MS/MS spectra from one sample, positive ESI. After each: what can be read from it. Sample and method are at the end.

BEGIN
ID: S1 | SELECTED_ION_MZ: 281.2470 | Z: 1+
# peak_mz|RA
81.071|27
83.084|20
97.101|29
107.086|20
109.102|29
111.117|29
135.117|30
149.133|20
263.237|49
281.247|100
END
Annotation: Ion formula C18H33O2+; adduct and structure open. Estimated probability 1.00. RT = 7.4 min.
Peaks: 81.071 C6H9+ | 83.084 C6H11+ | 97.101 C7H13+ | 107.086 C8H11+ | 109.102 C8H13+ | 111.117 C8H15+ | 135.117 C10H15+ | 149.133 C11H17+ | 263.237 C18H31O+ (H2O lost) | 281.247 precursor

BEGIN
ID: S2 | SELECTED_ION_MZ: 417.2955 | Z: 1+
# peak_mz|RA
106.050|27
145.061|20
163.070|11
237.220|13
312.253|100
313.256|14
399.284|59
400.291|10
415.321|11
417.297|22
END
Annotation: Likely formula C21H40N2O6 ([M+H]+, ion C21H41N2O6+). Class: Carboxylic acids and derivatives. Estimated probability 0.97. RT = 6.9 min.
Structure candidates for C21H40N2O6 [M+H]+, most likely first: CCCCCCCCCCCCCC(O)CC(=O)NCC(=O)NC(CO)C(=O)O (in silico): 0.20 | CC(C)CCCCCCCCCCC(O)CC(=O)NCC(=O)NC(CO)C(=O)O (in silico): 0.04 | not listed: 0.76
Peaks: 106.050 C3H8NO3+ | 145.061 C5H9N2O3+ | 237.220 C16H29O+ | 312.253 C18H34NO3+ | 399.284 C21H39N2O5+ (H2O lost) | 417.297 precursor

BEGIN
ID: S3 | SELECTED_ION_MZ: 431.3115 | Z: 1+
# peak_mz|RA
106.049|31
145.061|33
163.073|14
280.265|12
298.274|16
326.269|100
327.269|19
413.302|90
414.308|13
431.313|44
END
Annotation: Likely formula C22H42N2O6 ([M+H]+, ion C22H43N2O6+). Class: Carboxylic acids and derivatives. Estimated probability 0.98. RT = 7.3 min.
Structure candidates for C22H42N2O6 [M+H]+, most likely first: N-3-hydroxy-13-methyl-hexadecanoyl glycyl-serine, CC(C)CCCCCCCCCCCC(O)CC(=O)NCC(=O)NC(CO)C(=O)O: 0.46 | CCCCCCCCCCCCCCC(O)CC(=O)NCC(=O)NC(CO)C(=O)O (in silico): 0.04 | not listed: 0.50
Peaks: 106.049 C3H8NO3+ | 145.061 C5H9N2O3+ | 163.073 C5H11N2O4+ | 280.265 C18H34NO+ | 298.274 C18H36NO2+ | 326.269 C19H36NO3+ | 413.302 C22H41N2O5+ (H2O lost) | 431.313 precursor

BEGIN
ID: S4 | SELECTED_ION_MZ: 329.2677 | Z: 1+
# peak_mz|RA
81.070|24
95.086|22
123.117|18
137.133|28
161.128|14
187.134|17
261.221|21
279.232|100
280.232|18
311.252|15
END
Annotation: Ion formula C19H37O4+; adduct and structure open. Estimated probability 1.00. RT = 7.1 min.
Peaks: 81.070 C6H9+ | 95.086 C7H11+ | 123.117 C9H15+ | 137.133 C10H17+ | 187.134 C10H19O3+ | 261.221 C18H29O+ (CH8O3 lost) | 279.232 C18H31O2+ (CH6O2 lost)

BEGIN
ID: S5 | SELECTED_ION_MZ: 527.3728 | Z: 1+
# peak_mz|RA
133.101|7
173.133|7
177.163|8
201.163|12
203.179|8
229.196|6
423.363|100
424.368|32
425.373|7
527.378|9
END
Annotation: Ion formula C33H51O5+; adduct and structure open. Estimated probability 0.97. RT = 7.8 min.
Peaks: 133.101 C10H13+ | 173.133 C13H17+ | 177.163 C13H21+ | 201.163 C15H21+ | 203.179 C15H23+ | 229.196 C17H25+ | 423.363 C30H47O+ | 527.378 precursor

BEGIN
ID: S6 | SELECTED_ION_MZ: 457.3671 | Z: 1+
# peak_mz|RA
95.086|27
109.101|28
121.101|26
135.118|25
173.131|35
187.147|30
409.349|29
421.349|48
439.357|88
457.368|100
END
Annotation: Ion formula C30H49O3+; adduct and structure open. Estimated probability 1.00. RT = 5.6 min.
Peaks: 95.086 C7H11+ | 109.101 C8H13+ | 121.101 C9H13+ | 135.118 C10H15+ | 187.147 C14H19+ | 409.349 C29H45O+ (CH4O2 lost) | 421.349 C30H45O+ (2 H2O lost) | 439.357 C30H47O2+ (H2O lost) | 457.368 precursor

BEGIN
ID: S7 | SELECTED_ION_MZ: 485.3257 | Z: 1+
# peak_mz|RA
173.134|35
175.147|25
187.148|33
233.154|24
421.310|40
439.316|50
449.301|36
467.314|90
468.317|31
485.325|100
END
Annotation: Likely formula C30H44O5 ([M+H]+, ion C30H45O5+). Class: Prenol lipids. Estimated probability 0.93. RT = 5.5 min.
Structure candidates for C30H44O5 [M+H]+, most likely first: C=C(C)C1CCC2(C(=O)O)CCC3(C(=O)O)C(CCC4C5(C)CCC(=O)C(C)(C)C5CCC43C)C12: 0.10 | CC1(C(=O)O)CC(O)C2(C)CCC3(C)C(=CC(=O)C4C5(C)CCC(=O)C(C)(C)C5CCC43C)C2C1: 0.03 | Propapyriogenin A2, CC1(C)CC2C3=CC(O)C4C5(C)CCC(=O)C(C)(C)C5CCC4(C)C3(C)CCC2(C(=O)O)CC1=O: 0.03 | not listed: 0.84
Peaks: 173.134 C13H17+ | 175.147 C13H19+ | 187.148 C14H19+ | 233.154 C15H21O2+ | 421.310 C29H41O2+ (CH2O2 + H2O lost) | 467.314 C30H43O4+ (H2O lost) | 485.325 precursor

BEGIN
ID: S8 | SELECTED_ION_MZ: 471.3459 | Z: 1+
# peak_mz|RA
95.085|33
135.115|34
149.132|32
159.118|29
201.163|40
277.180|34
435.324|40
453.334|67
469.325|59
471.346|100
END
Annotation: Ion formula C30H47O4+; adduct and structure open. Estimated probability 0.99. RT = 5.4 min.
Peaks: 95.085 C7H11+ | 149.132 C11H17+ | 159.118 C12H15+ | 201.163 C15H21+ | 277.180 C17H25O3+ | 435.324 C30H43O2+ (2 H2O lost) | 453.334 C30H45O3+ (H2O lost) | 471.346 precursor

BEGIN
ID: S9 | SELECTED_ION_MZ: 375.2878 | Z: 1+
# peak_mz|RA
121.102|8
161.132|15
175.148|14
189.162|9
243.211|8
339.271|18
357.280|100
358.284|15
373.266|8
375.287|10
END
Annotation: Ion formula C24H39O3+; adduct and structure open. Class: Steroids and steroid derivatives. Estimated probability 0.99. RT = 5.5 min.
Peaks: 121.102 C9H13+ | 161.132 C12H17+ | 175.148 C13H19+ | 243.211 C18H27+ | 339.271 C24H35O+ (2 H2O lost) | 357.280 C24H37O2+ (H2O lost) | 375.287 precursor

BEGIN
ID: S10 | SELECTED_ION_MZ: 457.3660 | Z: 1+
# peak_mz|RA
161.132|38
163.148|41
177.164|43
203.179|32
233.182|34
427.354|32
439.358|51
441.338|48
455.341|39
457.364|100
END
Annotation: Ion formula C30H49O3+; adduct and structure open. Estimated probability 0.99. RT = 6.0 min.
Peaks: 161.132 C12H17+ | 163.148 C12H19+ | 177.164 C13H21+ | 203.179 C15H23+ | 427.354 C29H47O2+ (CH2O lost) | 439.358 C30H47O2+ (H2O lost) | 441.338 C29H45O3+ (CH4 lost) | 457.364 precursor

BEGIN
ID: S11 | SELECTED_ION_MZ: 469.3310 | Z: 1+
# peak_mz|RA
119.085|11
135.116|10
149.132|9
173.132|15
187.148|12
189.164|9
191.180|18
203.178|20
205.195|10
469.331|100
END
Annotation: Ion formula C30H45O4+; adduct and structure open. Class: Prenol lipids. Estimated probability 0.99. RT = 5.9 min.
Peaks: 119.085 C9H11+ | 135.116 C10H15+ | 149.132 C11H17+ | 173.132 C13H17+ | 187.148 C14H19+ | 189.164 C14H21+ | 191.180 C14H23+ | 203.178 C15H23+ | 205.195 C15H25+ | 469.331 precursor

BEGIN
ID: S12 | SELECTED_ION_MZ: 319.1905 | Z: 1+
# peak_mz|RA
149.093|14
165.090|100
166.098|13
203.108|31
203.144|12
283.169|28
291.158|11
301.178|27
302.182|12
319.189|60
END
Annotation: Ion formula C19H27O4+; adduct and structure open. Estimated probability 0.92. RT = 5.2 min.
Peaks: 165.090 C10H13O2+ | 203.108 C13H15O2+ | 203.144 C14H19O+ | 283.169 C19H23O2+ (2 H2O lost) | 291.158 C17H23O4+ (C2H4 lost) | 301.178 C19H25O3+ (H2O lost) | 319.189 precursor

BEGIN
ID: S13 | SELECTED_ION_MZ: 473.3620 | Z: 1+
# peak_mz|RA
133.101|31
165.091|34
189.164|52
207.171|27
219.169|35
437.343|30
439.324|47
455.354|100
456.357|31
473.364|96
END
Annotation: Ion formula C30H49O4+; adduct and structure open. Estimated probability 1.00. RT = 7.7 min.
Structure candidates for C30H48O4 [M+H]+, most likely first: Echinocystic acid, CC1(C)CCC2(C(=O)O)C(O)CC3(C)C(=CCC4C5(C)CCC(O)C(C)(C)C5CCC43C)C2C1: 0.07 | Triptotriterpenic acid A, CC1(C(=O)O)CC(O)C2(C)CCC3(C)C(=CCC4C5(C)CCC(O)C(C)(C)C5CCC43C)C2C1: 0.04 | not listed: 0.89
Peaks: 133.101 C10H13+ | 165.091 C10H13O2+ | 189.164 C14H21+ | 437.343 C30H45O2+ (2 H2O lost) | 439.324 C29H43O3+ (CH6O lost) | 455.354 C30H47O3+ (H2O lost) | 473.364 precursor

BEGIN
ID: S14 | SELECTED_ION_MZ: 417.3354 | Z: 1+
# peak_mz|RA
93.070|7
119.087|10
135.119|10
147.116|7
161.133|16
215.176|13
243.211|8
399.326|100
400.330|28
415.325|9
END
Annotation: Ion formula C27H45O3+; adduct and structure open. Class: Steroids and steroid derivatives. Estimated probability 1.00. RT = 7.8 min.
Peaks: 93.070 C7H9+ | 119.087 C9H11+ | 147.116 C11H15+ | 161.133 C12H17+ | 243.211 C18H27+ | 399.326 C27H43O2+ (H2O lost)

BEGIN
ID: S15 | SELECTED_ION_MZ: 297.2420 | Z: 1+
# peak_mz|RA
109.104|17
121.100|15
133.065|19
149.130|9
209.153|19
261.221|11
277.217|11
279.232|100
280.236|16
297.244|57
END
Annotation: Ion formula C18H33O3+; adduct and structure open. Estimated probability 1.00. RT = 5.8 min.
Peaks: 121.100 C9H13+ | 133.065 C9H9O+ | 209.153 C13H21O2+ (C5H12O lost) | 261.221 C18H29O+ (2 H2O lost) | 279.232 C18H31O2+ (H2O lost) | 297.244 precursor

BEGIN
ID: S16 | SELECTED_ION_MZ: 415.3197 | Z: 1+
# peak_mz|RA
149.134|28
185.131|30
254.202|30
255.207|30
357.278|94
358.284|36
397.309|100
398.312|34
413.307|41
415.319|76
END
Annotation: Ion formula C27H43O3+; adduct and structure open. Class: Steroids and steroid derivatives. Estimated probability 1.00. RT = 5.6 min.
Peaks: 185.131 C14H17+ | 357.278 C24H37O2+ (C3H6O lost) | 397.309 C27H41O2+ (H2O lost) | 415.319 precursor

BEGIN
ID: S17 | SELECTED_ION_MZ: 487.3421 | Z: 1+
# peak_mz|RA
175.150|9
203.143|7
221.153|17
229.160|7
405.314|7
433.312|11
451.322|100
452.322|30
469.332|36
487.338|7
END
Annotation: Ion formula C30H47O5+; adduct and structure open. Estimated probability 1.00. RT = 6.6 min.
Peaks: 203.143 C14H19O+ | 221.153 C14H21O2+ | 229.160 C16H21O+ | 405.314 C29H41O+ (CH6O4 lost) | 433.312 C30H41O2+ (3 H2O lost) | 451.322 C30H43O3+ (2 H2O lost) | 469.332 C30H45O4+ (H2O lost) | 487.338 precursor

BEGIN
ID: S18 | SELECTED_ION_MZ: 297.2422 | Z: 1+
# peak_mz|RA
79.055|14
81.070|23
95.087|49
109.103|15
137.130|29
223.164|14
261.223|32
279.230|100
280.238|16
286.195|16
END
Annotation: Ion formula C18H33O3+; adduct and structure open. Estimated probability 1.00. RT = 5.1 min.
Peaks: 79.055 C6H7+ | 81.070 C6H9+ | 261.223 C18H29O+ (2 H2O lost) | 279.230 C18H31O2+ (H2O lost)

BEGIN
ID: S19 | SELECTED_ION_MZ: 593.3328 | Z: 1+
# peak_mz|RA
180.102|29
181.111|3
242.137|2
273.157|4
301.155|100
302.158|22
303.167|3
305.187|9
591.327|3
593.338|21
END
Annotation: Ion formula C33H45N4O6+; adduct and structure open. Class: Tetrapyrroles and derivatives. Estimated probability 1.00. RT = 7.5 min.
Peaks: 180.102 C10H14NO2+ | 301.155 C17H21N2O3+ | 305.187 C17H25N2O3+ | 593.338 precursor

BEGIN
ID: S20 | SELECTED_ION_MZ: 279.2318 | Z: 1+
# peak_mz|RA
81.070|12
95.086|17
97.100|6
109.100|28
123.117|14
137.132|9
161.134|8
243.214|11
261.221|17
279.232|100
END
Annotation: Ion formula C18H31O2+; adduct and structure open. Class: Fatty Acyls. Estimated probability 1.00. Possibly an in-source product of S15. RT = 5.8 min.
Peaks: 81.070 C6H9+ | 95.086 C7H11+ | 97.100 C7H13+ | 109.100 C8H13+ | 123.117 C9H15+ | 137.132 C10H17+ | 261.221 C18H29O+ (H2O lost) | 279.232 precursor

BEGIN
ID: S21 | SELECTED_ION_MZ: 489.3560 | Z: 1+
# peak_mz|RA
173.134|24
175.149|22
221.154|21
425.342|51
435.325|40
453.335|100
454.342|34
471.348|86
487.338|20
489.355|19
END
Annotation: Ion formula C30H49O5+; adduct and structure open. Estimated probability 1.00. RT = 5.5 min.
Peaks: 173.134 C13H17+ | 175.149 C13H19+ | 221.154 C14H21O2+ | 425.342 C29H45O2+ (CH2O2 + H2O lost) | 435.325 C30H43O2+ (3 H2O lost) | 453.335 C30H45O3+ (2 H2O lost) | 471.348 C30H47O4+ (H2O lost) | 489.355 precursor

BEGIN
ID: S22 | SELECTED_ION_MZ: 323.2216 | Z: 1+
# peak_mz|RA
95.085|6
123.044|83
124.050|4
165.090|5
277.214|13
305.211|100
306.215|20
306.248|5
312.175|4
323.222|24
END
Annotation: Likely formula C19H30O4 ([M+H]+, ion C19H31O4+). Estimated probability 0.92. RT = 6.4 min.
Structure candidates for C19H30O4 [M+H]+, most likely first: O=C(O)CCCCCCCCCCCCc1cc(O)cc(O)c1 (in silico): 0.17 | not listed: 0.83
Peaks: 95.085 C7H11+ | 123.044 C7H7O2+ | 165.090 C10H13O2+ | 277.214 C18H29O2+ (CH2O2 lost) | 305.211 C19H29O3+ (H2O lost) | 323.222 precursor

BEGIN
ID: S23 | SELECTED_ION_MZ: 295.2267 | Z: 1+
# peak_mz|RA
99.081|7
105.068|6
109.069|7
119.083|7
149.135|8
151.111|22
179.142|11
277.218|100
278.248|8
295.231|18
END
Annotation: Ion formula C18H31O3+; adduct and structure open. Estimated probability 1.00. RT = 7.6 min.
Peaks: 99.081 C6H11O+ | 151.111 C10H15O+ | 179.142 C12H19O+ | 277.218 C18H29O2+ (H2O lost)

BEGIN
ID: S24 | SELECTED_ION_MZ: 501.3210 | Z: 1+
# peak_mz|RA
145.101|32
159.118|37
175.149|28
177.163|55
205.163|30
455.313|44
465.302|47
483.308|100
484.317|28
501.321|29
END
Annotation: Ion formula C30H45O6+; adduct and structure open. Estimated probability 0.99. RT = 5.2 min.
Peaks: 145.101 C11H13+ | 159.118 C12H15+ | 175.149 C13H19+ | 177.163 C13H21+ | 455.313 C29H43O4+ (CH2O2 lost) | 465.302 C30H41O4+ (2 H2O lost) | 483.308 C30H43O5+ (H2O lost) | 501.321 precursor

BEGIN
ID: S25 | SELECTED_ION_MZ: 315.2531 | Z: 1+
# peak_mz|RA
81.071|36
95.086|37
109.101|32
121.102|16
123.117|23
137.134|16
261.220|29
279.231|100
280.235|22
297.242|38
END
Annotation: Ion formula C18H35O4+; adduct and structure open. Estimated probability 1.00. RT = 5.8 min.
Peaks: 81.071 C6H9+ | 95.086 C7H11+ | 109.101 C8H13+ | 121.102 C9H13+ | 123.117 C9H15+ | 137.134 C10H17+ | 261.220 C18H29O+ (3 H2O lost) | 279.231 C18H31O2+ (2 H2O lost) | 297.242 C18H33O3+ (H2O lost)

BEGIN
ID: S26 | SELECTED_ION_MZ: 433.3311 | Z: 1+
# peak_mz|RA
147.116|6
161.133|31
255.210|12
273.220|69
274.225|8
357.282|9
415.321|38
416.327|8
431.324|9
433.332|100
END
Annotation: Ion formula C27H45O4+; adduct and structure open. Estimated probability 1.00. RT = 7.7 min.
Peaks: 147.116 C11H15+ | 161.133 C12H17+ | 255.210 C19H27+ | 273.220 C19H29O+ | 415.321 C27H43O3+ (H2O lost) | 433.332 precursor

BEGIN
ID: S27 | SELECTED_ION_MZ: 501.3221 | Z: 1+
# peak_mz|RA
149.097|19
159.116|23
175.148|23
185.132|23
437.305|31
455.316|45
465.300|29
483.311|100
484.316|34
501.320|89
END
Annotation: Ion formula C30H45O6+; adduct and structure open. Estimated probability 1.00. RT = 5.8 min.
Peaks: 149.097 C10H13O+ | 159.116 C12H15+ | 175.148 C13H19+ | 185.132 C14H17+ | 437.305 C29H41O3+ (CH2O2 + H2O lost) | 455.316 C29H43O4+ (CH2O2 lost) | 465.300 C30H41O4+ (2 H2O lost) | 483.311 C30H43O5+ (H2O lost) | 501.320 precursor

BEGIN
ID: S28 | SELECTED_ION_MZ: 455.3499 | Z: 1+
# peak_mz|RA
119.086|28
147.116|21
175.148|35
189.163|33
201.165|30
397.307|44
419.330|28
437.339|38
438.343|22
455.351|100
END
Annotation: Ion formula C30H47O3+; adduct and structure open. Estimated probability 0.98. RT = 5.4 min.
Structure candidates for C30H46O3 [M+H]+, most likely first: Betulonic acid, C=C(C)C1CCC2(C(=O)O)CCC3(C)C(CCC4C5(C)CCC(=O)C(C)(C)C5CCC43C)C12: 0.32 | Melilotigenin B, CC1(C)CC(=O)C2(C)CCC3(C)C(=CCC4C5(C)CCC(=O)C(C)(CO)C5CCC43C)C2C1: 0.03 | not listed: 0.65
Peaks: 119.086 C9H11+ | 147.116 C11H15+ | 175.148 C13H19+ | 189.163 C14H21+ | 201.165 C15H21+ | 397.307 C27H41O2+ (C3H6O lost) | 419.330 C30H43O+ (2 H2O lost) | 437.339 C30H45O2+ (H2O lost) | 455.351 precursor

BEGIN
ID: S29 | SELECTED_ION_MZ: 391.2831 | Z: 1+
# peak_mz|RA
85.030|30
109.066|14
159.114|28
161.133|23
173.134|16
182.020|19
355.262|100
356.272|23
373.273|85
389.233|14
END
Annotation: Ion formula C24H39O4+; adduct and structure open. Class: Steroids and steroid derivatives. Estimated probability 1.00. RT = 5.9 min.
Peaks: 161.133 C12H17+ | 173.134 C13H17+ | 355.262 C24H35O2+ (2 H2O lost) | 373.273 C24H37O3+ (H2O lost)

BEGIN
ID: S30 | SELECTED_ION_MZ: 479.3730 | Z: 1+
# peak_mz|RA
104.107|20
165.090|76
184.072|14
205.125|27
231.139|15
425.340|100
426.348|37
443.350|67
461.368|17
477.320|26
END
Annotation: Likely formula C29H50O5 ([M+H]+, ion C29H51O5+). Class: Prenol lipids. Estimated probability 0.93. RT = 7.5 min.
Structure candidates for C29H50O5 [M+H]+, most likely first: Cc1c(C)c2c(c(C)c1O)CCC(C)(CCCC(C)CCCC(C)(O)CCC(O)C(C)(C)O)O2: 0.29 | Cc1c(C)c2c(c(C)c1O)CCC(C)(CCCC(CO)CCCC(CO)CCCC(C)CO)O2: 0.07 | CCC(O)C(O)CCC(C)(O)CCCC(C)CCCC1(C)CCc2c(C)c(O)c(C)c(C)c2O1: 0.06 | not listed: 0.58
Peaks: 165.090 C10H13O2+ | 231.139 C15H19O2+ | 425.340 C29H45O2+ (3 H2O lost) | 443.350 C29H47O3+ (2 H2O lost)

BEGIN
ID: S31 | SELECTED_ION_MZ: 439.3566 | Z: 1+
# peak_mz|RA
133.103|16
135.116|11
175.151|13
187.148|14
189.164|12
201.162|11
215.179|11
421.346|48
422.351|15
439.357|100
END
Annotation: Ion formula C30H47O2+; adduct and structure open. Estimated probability 0.99. RT = 5.7 min.
Peaks: 135.116 C10H15+ | 187.148 C14H19+ | 189.164 C14H21+ | 215.179 C16H23+ | 421.346 C30H45O+ (H2O lost) | 439.357 precursor

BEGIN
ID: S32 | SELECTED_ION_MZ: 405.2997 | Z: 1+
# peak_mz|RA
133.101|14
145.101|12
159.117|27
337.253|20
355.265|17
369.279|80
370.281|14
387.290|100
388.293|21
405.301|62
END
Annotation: Likely formula C25H40O4 ([M+H]+, ion C25H41O4+). Class: Steroids and steroid derivatives. Estimated probability 0.95. RT = 6.1 min.
Peaks: 133.101 C10H13+ | 145.101 C11H13+ | 159.117 C12H15+ | 337.253 C24H33O+ (CH8O3 lost) | 355.265 C24H35O2+ (CH6O2 lost) | 369.279 C25H37O2+ (2 H2O lost) | 387.290 C25H39O3+ (H2O lost) | 405.301 precursor

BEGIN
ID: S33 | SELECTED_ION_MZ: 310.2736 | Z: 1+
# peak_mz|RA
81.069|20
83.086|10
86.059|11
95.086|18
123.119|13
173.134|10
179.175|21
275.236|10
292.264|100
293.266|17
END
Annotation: Ion formula C19H36NO2+; adduct and structure open. Estimated probability 0.99. RT = 6.3 min.
Peaks: 81.069 C6H9+ | 83.086 C6H11+ | 95.086 C7H11+ | 275.236 C19H31O+ (H2O + NH3 lost) | 292.264 C19H34NO+ (H2O lost)

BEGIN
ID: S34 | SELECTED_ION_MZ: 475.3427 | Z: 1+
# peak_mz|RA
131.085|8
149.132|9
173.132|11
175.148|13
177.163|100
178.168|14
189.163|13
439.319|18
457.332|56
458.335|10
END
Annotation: Likely formula C29H46O5 ([M+H]+, ion C29H47O5+). Estimated probability 0.93. RT = 4.9 min.
Peaks: 131.085 C10H11+ | 149.132 C11H17+ | 173.132 C13H17+ | 175.148 C13H19+ | 177.163 C13H21+ | 189.163 C14H21+ | 439.319 C29H43O3+ (2 H2O lost) | 457.332 C29H45O4+ (H2O lost)

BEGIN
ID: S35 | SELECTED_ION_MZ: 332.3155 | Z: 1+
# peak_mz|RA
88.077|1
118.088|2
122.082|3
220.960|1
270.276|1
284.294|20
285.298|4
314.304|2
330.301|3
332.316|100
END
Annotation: Likely formula C19H41NO3 ([M+H]+, ion C19H42NO3+). Estimated probability 0.79. RT = 6.9 min.
Structure candidates for C19H41NO3 [M+H]+, most likely first: CCCCCCCCCCCCCCC[N+]([O-])(CCO)CCO (in silico): 0.20 | not listed: 0.80
Peaks: 88.077 C4H10NO+ | 118.088 C5H12NO2+ | 122.082 C4H12NO3+ | 284.294 C18H38NO+ (CH4O2 lost) | 314.304 C19H40NO2+ (H2O lost) | 332.316 precursor

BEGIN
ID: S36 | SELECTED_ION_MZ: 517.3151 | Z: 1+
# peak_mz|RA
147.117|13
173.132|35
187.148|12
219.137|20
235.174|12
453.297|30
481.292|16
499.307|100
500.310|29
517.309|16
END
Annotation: Likely formula C30H44O7 ([M+H]+, ion C30H45O7+). Estimated probability 0.95. RT = 5.0 min.
Peaks: 147.117 C11H15+ | 173.132 C13H17+ | 187.148 C14H19+ | 219.137 C14H19O2+ | 453.297 C29H41O4+ (CH2O2 + H2O lost) | 481.292 C30H41O5+ (2 H2O lost) | 499.307 C30H43O6+ (H2O lost)

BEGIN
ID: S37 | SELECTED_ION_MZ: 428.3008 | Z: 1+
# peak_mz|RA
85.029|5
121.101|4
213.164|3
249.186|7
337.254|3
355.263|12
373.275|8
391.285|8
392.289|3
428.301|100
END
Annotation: Lipid: CAR 16:2;O2 (C23H41NO6, [M+H]+). RT = 5.0 min.
Peaks: 85.029 C4H5O2+ | 121.101 C9H13+ | 213.164 C16H21+ | 249.186 C16H25O2+ | 428.301 precursor

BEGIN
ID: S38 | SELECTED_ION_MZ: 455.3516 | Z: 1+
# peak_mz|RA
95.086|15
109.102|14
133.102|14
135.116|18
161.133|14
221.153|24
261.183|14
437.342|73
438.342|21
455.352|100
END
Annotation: Ion formula C30H47O3+; adduct and structure open. Estimated probability 1.00. RT = 6.3 min.
Peaks: 95.086 C7H11+ | 109.102 C8H13+ | 133.102 C10H13+ | 135.116 C10H15+ | 161.133 C12H17+ | 221.153 C14H21O2+ | 437.342 C30H45O2+ (H2O lost) | 455.352 precursor

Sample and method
Organism or sample type: Mus musculus
MS platform: maXis
Preparation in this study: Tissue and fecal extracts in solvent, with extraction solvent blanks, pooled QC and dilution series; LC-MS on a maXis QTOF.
Material: cecum
Treatment: Streptococcus with PIC
Title: CalTech murine model autism study
Accession: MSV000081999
